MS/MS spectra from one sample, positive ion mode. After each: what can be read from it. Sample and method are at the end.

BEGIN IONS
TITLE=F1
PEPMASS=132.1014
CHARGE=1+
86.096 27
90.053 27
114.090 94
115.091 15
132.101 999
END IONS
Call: Likely formula C6H13NO2 ([M+H]+, ion C6H14NO2+). Observed at 18 s.
Annotated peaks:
86.096 C5H12N+ (loss of CH2O2)
114.090 C6H12NO+ (loss of H2O)
132.101 precursor

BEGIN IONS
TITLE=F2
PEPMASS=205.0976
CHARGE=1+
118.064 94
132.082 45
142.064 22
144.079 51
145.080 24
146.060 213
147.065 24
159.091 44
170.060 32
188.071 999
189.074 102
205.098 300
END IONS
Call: Level 2: Tryptophan | C11H12N2O2 | [M+H]+ | NC(Cc1c[nH]c2ccccc12)C(=O)O Alternative with the same formula: O=C(O)CNCc1c[nH]c2ccccc12. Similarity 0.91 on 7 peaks. Observed at 113 s.
Annotated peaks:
146.060 C9H8NO+ (loss of C2H5NO)
159.091 C10H11N2+ (loss of CH2O2)
170.060 C11H8NO+ (loss of H2O + NH3)
188.071 C11H10NO2+ (loss of NH3)
205.098 precursor

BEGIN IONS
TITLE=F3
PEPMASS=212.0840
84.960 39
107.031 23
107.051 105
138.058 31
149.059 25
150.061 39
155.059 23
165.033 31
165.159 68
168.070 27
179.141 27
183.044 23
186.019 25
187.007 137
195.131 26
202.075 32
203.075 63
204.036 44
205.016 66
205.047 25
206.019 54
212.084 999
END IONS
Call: Not annotated. Observed at 216 s.

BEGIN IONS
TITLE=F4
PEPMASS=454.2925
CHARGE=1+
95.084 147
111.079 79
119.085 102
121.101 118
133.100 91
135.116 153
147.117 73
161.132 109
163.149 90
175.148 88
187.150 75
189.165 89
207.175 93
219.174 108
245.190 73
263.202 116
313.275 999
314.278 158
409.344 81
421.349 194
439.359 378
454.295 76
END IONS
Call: Fragments are those of a lysophosphatidylethanolamine. Mass fits LPE 16:0, C21H44NO7P, as [M+H]+. Observed at 441 s.
Annotated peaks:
119.085 C9H11+
121.101 C9H13+
133.100 C10H13+
135.116 C10H15+
147.117 C11H15+
161.132 C12H17+
163.149 C12H19+
175.148 C13H19+
189.165 C14H21+
207.175 C14H23O+
219.174 C15H23O+
245.190 C17H25O+
313.275 C19H37O3+
454.295 precursor

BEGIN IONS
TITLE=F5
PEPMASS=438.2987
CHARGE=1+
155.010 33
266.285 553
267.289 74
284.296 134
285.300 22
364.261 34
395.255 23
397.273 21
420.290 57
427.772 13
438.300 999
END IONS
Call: [M+H]+ of C21H44NO6P. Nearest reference: LPE O-16:1; the fit is partial. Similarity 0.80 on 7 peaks. Observed at 465 s.
Annotated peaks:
155.010 C3H8O5P+
266.285 C18H36N+
284.296 C18H38NO+
364.261 C18H39NO4P+ (loss of C3H6O2)
420.290 C21H43NO5P+ (loss of H2O)
438.300 precursor

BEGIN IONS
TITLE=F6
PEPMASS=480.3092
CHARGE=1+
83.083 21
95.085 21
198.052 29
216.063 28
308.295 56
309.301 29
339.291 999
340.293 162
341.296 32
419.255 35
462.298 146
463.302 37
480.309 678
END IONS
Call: LPE 18:1, C23H46NO7P, [M+H]+; lysophosphatidylethanolamine by its class-specific fragments. Observed at 466 s.
Annotated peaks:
308.295 C20H38NO+
339.291 C21H39O3+
462.298 C23H45NO6P+ (loss of H2O)
480.309 precursor

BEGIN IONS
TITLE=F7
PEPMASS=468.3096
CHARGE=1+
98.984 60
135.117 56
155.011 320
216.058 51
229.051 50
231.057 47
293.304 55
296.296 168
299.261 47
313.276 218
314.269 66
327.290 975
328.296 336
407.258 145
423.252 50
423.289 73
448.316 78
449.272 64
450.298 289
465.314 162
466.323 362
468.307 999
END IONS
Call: Fragments are those of a lysophosphatidylethanolamine. Mass fits LPE 17:0, C22H46NO7P, as [M+H]+. Branching and the place of the chain on the backbone are not determined. Observed at 478 s.
Annotated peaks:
98.984 H4O4P+
135.117 C10H15+
155.011 C3H8O5P+
296.296 C19H38NO+
314.269 C18H36NO3+
327.290 C20H39O3+
407.258 C20H40O6P+ (loss of C2H7NO)
423.252 C20H40O7P+ (loss of C2H7N)
423.289 C21H44O6P+ (loss of CH3NO)
450.298 C22H45NO6P+ (loss of H2O)
468.307 precursor

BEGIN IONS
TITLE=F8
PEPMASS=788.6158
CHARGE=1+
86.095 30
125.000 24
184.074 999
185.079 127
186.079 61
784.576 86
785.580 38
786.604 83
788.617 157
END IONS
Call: Fragments are those of a phosphatidylcholine. Mass fits PC 36:1, C44H86NO8P, as [M+H]+. Observed at 662 s.
Annotated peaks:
184.074 C5H15NO4P+
788.617 precursor

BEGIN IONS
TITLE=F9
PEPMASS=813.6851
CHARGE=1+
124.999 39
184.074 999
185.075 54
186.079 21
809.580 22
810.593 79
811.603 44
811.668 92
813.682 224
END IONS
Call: sphingomyelin; SM 42:2;O2; C47H93N2O6P; [M+H]+. Observed at 699 s.
Annotated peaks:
184.074 C5H15NO4P+
813.682 precursor

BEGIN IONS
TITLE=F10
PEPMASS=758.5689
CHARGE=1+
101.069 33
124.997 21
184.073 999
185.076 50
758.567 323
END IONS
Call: PC 34:2, C42H80NO8P, [M+H]+; phosphatidylcholine by its class-specific fragments. Observed at 723 s.
Annotated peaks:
184.073 C5H15NO4P+
758.567 precursor

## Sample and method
Organism: Mus musculus
Instrument: maXis
Study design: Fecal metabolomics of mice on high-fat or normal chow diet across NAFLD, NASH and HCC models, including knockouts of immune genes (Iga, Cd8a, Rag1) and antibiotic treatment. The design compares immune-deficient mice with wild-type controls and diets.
Material: feces
Method: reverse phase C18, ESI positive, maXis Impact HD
Strain: C57Bl/6
Health: NASH, adenomas, no IgA
Treatment: normal chow diet
Time: 11 months
Antibiotics: none
Genotype: Iga knockout
Extract: ethanol-water (9:1)
Study: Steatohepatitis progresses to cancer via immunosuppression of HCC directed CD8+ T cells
